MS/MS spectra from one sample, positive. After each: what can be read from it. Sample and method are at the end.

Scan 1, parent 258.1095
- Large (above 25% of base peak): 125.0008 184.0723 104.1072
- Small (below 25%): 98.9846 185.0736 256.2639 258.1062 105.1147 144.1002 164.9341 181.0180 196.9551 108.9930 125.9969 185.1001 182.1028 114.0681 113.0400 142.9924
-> The ion is C8H21NO6P+. Estimated probability 1.00. Eluted at 17 s.
Assigned peaks: 98.9846: H4O4P+; 104.1072: C5H14NO+; 125.0008: C2H6O4P+; 184.0723: C5H15NO4P+

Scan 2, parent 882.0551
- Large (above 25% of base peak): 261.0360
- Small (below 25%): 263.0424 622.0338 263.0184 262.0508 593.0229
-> Not annotated. Eluted at 121 s.

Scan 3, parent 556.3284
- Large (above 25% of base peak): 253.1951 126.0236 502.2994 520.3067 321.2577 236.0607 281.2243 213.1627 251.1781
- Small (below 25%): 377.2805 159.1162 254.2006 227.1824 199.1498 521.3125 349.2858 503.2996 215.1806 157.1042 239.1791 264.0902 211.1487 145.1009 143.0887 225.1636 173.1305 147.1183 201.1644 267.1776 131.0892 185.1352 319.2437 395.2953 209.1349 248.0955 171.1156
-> The ion is C29H50NO7S+. Likely class: Steroids and steroid derivatives. Estimated probability 1.00. Eluted at 262 s.
Assigned peaks: 131.0892: C7H15S+; 143.0887: C8H15S+; 145.1009: C11H13+; 157.1042: C9H17S+; 159.1162: C12H15+; 171.1156: C13H15+; 185.1352: C11H21S+; 199.1498: C12H23S+; 201.1644: C15H21+; 209.1349: C13H21S+; 211.1487: C16H19+; 213.1627: C16H21+; 215.1806: C16H23+; 225.1636: C17H21+; 227.1824: C14H27S+; 239.1791: C18H23+; 248.0955: C10H18NO4S+; 251.1781: C19H23+; 253.1951: C19H25+; 264.0902: C10H18NO5S+; 267.1776: C16H27OS+; 281.2243: C21H29+; 319.2437: C21H35S+; 349.2858: C26H37+; 377.2805: C27H37O+; 502.2994: C29H44NO4S+; 503.2996: C26H47O7S+; 520.3067: C29H46NO5S+

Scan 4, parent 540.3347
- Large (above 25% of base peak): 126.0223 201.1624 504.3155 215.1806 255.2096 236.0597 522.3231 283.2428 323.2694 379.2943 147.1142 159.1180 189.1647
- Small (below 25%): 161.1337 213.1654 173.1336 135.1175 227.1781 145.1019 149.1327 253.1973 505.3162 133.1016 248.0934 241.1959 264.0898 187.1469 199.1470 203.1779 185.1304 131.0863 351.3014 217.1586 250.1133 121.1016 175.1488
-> Level 3: related to the [M+H-2H2O]+ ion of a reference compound, CC(CCC(O)C(C)C(=O)NCCS(=O)(=O)O)C1CCC2C3C(O)CC4CC(O)CCC4(C)C3CC(O)C12C, with +H2 (+2.0157 Da). Ion formula C29H50NO6S+. Probably two more hydrogens (a reduced form); the site is not known. The formula is firmer than the structure. Eluted at 287 s.
Assigned peaks: 126.0223: C2H8NO3S+; 131.0863: C10H11+; 133.1016: C10H13+; 135.1175: C10H15+; 145.1019: C11H13+; 149.1327: C11H17+; 173.1336: C13H17+; 175.1488: C13H19+; 187.1469: C14H19+; 189.1647: C14H21+; 199.1470: C15H19+; 201.1624: C15H21+; 203.1779: C15H23+; 213.1654: C13H25S+; 215.1806: C16H23+; 227.1781: C17H23+; 236.0597: C8H14NO5S+; 241.1959: C18H25+; 253.1973: C16H29S+; 255.2096: C19H27+; 264.0898: C10H18NO5S+; 351.3014: C26H39+; 504.3155: C29H46NO4S+; 522.3231: C29H48NO5S+

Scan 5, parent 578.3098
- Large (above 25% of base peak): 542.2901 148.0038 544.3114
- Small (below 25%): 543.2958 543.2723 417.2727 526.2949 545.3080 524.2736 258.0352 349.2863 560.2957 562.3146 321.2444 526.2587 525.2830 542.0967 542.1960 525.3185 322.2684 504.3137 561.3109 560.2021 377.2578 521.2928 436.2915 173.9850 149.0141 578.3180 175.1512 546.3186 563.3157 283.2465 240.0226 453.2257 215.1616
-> Ion C29H49NNaO7S+, likely [M+Na]+ of C29H49NO7S; structure open. Likely class: Steroids and steroid derivatives. Estimated probability 0.96. Eluted at 310 s.
Candidates for C29H49NO7S [M+Na]+, with the chance of each: CC(C=CCC(C)C1CCC2C3C(O)CC4CC(O)CCC4(C)C3CC(O)C12C)C(=O)NCCS(=O)(=O)O (in silico), p=6%; CC(CC=CC(CO)C(=O)NCCS(=O)(=O)O)C1CCC2C3C(O)CC4CC(O)CCC4(C)C3CCC12C (in silico), p=5%; not listed, p=89%
Assigned peaks: 173.9850: C5H4NO4S+; 175.1512: C10H23S+; 578.3180: precursor

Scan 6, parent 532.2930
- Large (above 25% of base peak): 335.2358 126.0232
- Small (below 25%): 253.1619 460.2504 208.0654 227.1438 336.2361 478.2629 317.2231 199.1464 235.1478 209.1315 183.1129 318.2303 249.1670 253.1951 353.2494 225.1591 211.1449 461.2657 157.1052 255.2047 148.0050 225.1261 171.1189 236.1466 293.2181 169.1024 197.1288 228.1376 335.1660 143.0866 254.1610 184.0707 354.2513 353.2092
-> Ion C26H46NO8S+, likely [M+H]+ of C26H45NO8S; structure open. Likely class: Steroids and steroid derivatives. Estimated probability 0.95. Eluted at 241 s.
Candidates for C26H45NO8S [M+H]+, with the chance of each: CC(CCC(=O)NCCS(=O)(=O)O)C1CCC2(O)C3C(O)CC4CC(O)CC(O)C4(C)C3CCC12C, p=4%; CC(CCC(=O)NCCS(=O)(=O)O)C1CCC2C3C(O)C(O)C4CC(O)CCC4(C)C3CC(O)C12C (in silico), p=3%; CC(CCC(=O)NCCS(=O)(=O)O)C1CCC2C3C(O)CC4CC(O)CC(O)C4(C)C3CC(O)C12C (in silico), p=3%; not listed, p=90%
Assigned peaks: 143.0866: C11H11+; 148.0050: C4H6NO3S+; 157.1052: C9H17S+; 171.1189: C10H19S+; 199.1464: C15H19+; 209.1315: C16H17+; 225.1261: C16H17O+; 227.1438: C16H19O+; 228.1376: C15H18NO+; 235.1478: C18H19+; 236.1466: C14H22NS+; 249.1670: C16H25S+; 253.1619: C15H25OS+; 253.1951: C19H25+; 254.1610: C10H24NO6+; 335.2358: C24H31O+; 353.2092: C23H29O3+; 460.2504: C26H38NO4S+; 478.2629: C26H40NO5S+

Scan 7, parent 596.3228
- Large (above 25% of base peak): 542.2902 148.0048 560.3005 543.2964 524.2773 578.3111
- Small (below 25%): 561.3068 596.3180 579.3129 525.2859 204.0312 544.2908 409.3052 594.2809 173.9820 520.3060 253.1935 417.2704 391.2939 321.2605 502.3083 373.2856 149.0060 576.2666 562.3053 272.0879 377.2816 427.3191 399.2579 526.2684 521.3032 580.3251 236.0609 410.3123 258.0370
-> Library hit: CC(CCC(O)C(C)C(=O)NCCS(=O)(=O)O)C1CCC2C3C(O)CC4CC(O)CCC4(C)C3CC(O)C12C; C29H51NO8S; [M+Na]+. Eluted at 265 s.
Assigned peaks: 173.9820: C3H5NNaO4S+; 409.3052: C26H42NaO2+; 410.3123: C20H44NO7+; 578.3111: C29H49NNaO7S+; 596.3180: precursor

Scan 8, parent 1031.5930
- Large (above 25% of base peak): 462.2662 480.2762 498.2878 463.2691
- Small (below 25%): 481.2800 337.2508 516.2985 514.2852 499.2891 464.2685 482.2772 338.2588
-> The ion is C52H91N2O14S2+. Estimated probability 1.00. Eluted at 258 s.
Candidates for C26H45NO7S [2M+H]+, with the chance of each: Taurocholic acid, CC(CCC(=O)NCCS(=O)(=O)O)C1CCC2C3C(O)CC4CC(O)CCC4(C)C3CC(O)C12C, p=30%; CC1CC(O)CC2CC(O)C3C(CC(O)C4(C)C(C(C)CCC(=O)NCCS(=O)(=O)O)CCC34)C12, p=3%; not listed, p=67%

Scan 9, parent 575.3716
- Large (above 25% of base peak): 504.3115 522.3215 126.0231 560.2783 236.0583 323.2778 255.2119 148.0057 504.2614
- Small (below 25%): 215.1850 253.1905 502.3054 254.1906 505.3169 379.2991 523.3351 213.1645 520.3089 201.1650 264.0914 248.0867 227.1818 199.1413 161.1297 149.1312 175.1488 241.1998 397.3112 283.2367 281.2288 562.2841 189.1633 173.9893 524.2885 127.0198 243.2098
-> Ion C29H55N2O7S+, likely [M+NH4]+ of C29H51NO7S; structure open. Likely class: Steroids and steroid derivatives. Estimated probability 0.96. Eluted at 291 s.
Candidates for C29H51NO7S [M+NH4]+, with the chance of each: CC(CCC(O)C(C)C(=O)NCCS(=O)(=O)O)C1CCC2C3C(O)CC4CC(O)CCC4(C)C3CCC12C (in silico), p=17%; not listed, p=83%
Assigned peaks: 127.0198: C6H7OS+; 148.0057: C4H6NO3S+; 149.1312: C11H17+; 175.1488: C13H19+; 189.1633: C14H21+; 201.1650: C15H21+; 213.1645: C16H21+; 227.1818: C14H27S+; 236.0583: C8H14NO5S+; 241.1998: C15H29S+; 243.2098: C18H27+; 253.1905: C14H25N2O2+; 254.1906: C18H24N+; 264.0914: C10H18NO5S+; 281.2288: C18H33S+; 283.2367: C16H31N2O2+; 323.2778: C21H39S+; 504.3115: C29H46NO4S+; 522.3215: C29H48NO5S+

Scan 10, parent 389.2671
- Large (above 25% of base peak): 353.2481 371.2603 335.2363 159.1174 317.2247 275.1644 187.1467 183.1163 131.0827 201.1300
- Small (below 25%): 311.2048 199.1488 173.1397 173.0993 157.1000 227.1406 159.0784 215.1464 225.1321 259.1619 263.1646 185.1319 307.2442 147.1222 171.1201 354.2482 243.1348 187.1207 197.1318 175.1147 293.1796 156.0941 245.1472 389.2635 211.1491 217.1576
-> The ion is C24H37O4+. Estimated probability 1.00. Eluted at 283 s.
Assigned peaks: 157.1000: C12H13+; 159.1174: C12H15+; 183.1163: C14H15+; 185.1319: C14H17+; 187.1467: C14H19+; 197.1318: C15H17+; 199.1488: C15H19+; 211.1491: C16H19+; 217.1576: C15H21O+; 263.1646: C16H23O3+; 275.1644: C17H23O3+; 317.2247: C24H29+; 335.2363: C24H31O+; 353.2481: C24H33O2+; 371.2603: C24H35O3+; 389.2635: precursor

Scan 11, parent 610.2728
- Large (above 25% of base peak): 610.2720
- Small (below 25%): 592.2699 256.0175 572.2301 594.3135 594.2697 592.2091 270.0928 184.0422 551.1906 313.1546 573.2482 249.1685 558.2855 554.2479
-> Not annotated. Eluted at 249 s.

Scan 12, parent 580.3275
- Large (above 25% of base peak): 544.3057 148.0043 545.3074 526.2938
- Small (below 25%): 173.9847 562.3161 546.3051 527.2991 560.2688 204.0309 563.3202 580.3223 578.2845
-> Ion C29H51NNaO7S+, likely [M+Na]+ of C29H51NO7S; structure open. Estimated probability 0.99. Eluted at 287 s.
Assigned peaks: 148.0043: C2H7NNaO3S+; 173.9847: C5H4NO4S+; 562.3161: C29H49NNaO6S+; 580.3223: precursor

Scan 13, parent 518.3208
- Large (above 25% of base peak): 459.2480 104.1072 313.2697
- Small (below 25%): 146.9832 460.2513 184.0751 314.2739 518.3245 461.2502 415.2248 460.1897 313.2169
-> [M+Na]+ of LPC 16:0, C24H50NO7P. Estimated probability 0.95. Eluted at 354 s.
Assigned peaks: 104.1072: C5H14NO+; 146.9832: C4H4O4P+; 184.0751: C12H10NO+; 459.2480: C21H41NaO7P+; 518.3245: precursor

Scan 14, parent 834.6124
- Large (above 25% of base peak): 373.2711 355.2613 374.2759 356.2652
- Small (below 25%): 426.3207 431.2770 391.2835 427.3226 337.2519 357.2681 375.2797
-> The ion is C48H84NO10+. Estimated probability 0.97. Eluted at 297 s.
Assigned peaks: 337.2519: C24H33O+; 355.2613: C24H35O2+; 373.2711: C24H37O3+; 391.2835: C24H39O4+; 426.3207: C24H44NO5+; 431.2770: C26H39O5+

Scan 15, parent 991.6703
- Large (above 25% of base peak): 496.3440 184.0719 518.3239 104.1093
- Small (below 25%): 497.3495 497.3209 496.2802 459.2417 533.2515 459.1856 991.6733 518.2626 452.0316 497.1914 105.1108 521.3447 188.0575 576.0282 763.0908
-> The ion is C48H101N2O14P2+. Likely class: Glycerophospholipids. Estimated probability 0.98. Eluted at 354 s.
Assigned peaks: 184.0719: C5H15NO4P+; 991.6733: precursor

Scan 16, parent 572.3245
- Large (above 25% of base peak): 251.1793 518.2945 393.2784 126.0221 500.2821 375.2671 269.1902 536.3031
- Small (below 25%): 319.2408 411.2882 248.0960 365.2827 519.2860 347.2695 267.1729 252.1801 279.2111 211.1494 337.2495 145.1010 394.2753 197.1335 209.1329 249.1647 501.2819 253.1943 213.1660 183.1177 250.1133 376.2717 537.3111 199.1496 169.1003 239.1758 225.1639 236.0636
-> The ion is C29H50NO8S+. Likely class: Steroids and steroid derivatives. Estimated probability 0.99. Eluted at 249 s.
Assigned peaks: 126.0221: C2H8NO3S+; 145.1010: C11H13+; 169.1003: C13H13+; 183.1177: C14H15+; 197.1335: C15H17+; 199.1496: C12H23S+; 209.1329: C16H17+; 211.1494: C16H19+; 213.1660: C13H25S+; 225.1639: C17H21+; 248.0960: C10H18NO4S+; 249.1647: C19H21+; 251.1793: C19H23+; 253.1943: C19H25+; 267.1729: C19H23O+; 269.1902: C19H25O+; 279.2111: C21H27+; 365.2827: C26H37O+; 375.2671: C27H35O+; 411.2882: C27H39O3+; 500.2821: C29H42NO4S+; 518.2945: C29H44NO5S+; 536.3031: C29H46NO6S+

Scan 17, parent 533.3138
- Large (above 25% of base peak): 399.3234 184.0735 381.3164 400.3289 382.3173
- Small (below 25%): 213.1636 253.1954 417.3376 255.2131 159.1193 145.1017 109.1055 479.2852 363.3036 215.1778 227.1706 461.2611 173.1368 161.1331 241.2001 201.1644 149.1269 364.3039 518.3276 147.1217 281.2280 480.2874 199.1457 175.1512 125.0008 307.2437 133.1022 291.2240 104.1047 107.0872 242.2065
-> Level 3: C27H48O8S | [M+H]+ | CC(CCCC(C)(O)COS(=O)(=O)O)C1CCC2C3C(O)CC4CC(O)CCC4(C)C3CC(O)C12C or isomer. Belongs to Lipids and lipid-like molecules / Steroids and steroid derivatives. Eluted at 290 s.
Assigned peaks: 133.1022: C10H13+; 145.1017: C11H13+; 159.1193: C9H19S+; 161.1331: C12H17+; 173.1368: C10H21S+; 175.1512: C10H23S+; 201.1644: C15H21+; 213.1636: C16H21+; 215.1778: C16H23+; 253.1954: C19H25+; 255.2131: C16H31S+; 381.3164: C24H45OS+; 417.3376: C24H49O3S+; 479.2852: C27H43O5S+

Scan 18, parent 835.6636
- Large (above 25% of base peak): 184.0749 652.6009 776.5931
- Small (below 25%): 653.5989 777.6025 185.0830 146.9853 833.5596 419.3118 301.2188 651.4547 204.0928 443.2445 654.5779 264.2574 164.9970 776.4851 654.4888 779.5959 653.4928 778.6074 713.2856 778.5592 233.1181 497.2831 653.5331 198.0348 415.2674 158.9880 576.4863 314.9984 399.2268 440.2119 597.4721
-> The ion is C47H93N2NaO6P+. Likely class: Sphingolipids. Estimated probability 0.95. Eluted at 451 s.
Assigned peaks: 184.0749: C12H10NO+; 415.2674: C19H41N2NaO4P+; 653.4928: C38H70O6P+; 654.4888: C37H69NO6P+; 654.5779: C41H77NNaO3+; 776.5931: C44H84NNaO6P+

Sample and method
Source given for the study: animalia
MS platform: maXis
Preparation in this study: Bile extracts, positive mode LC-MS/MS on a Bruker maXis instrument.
Method: positive mode LC-MS/MS, maXis
Material: bile
Title: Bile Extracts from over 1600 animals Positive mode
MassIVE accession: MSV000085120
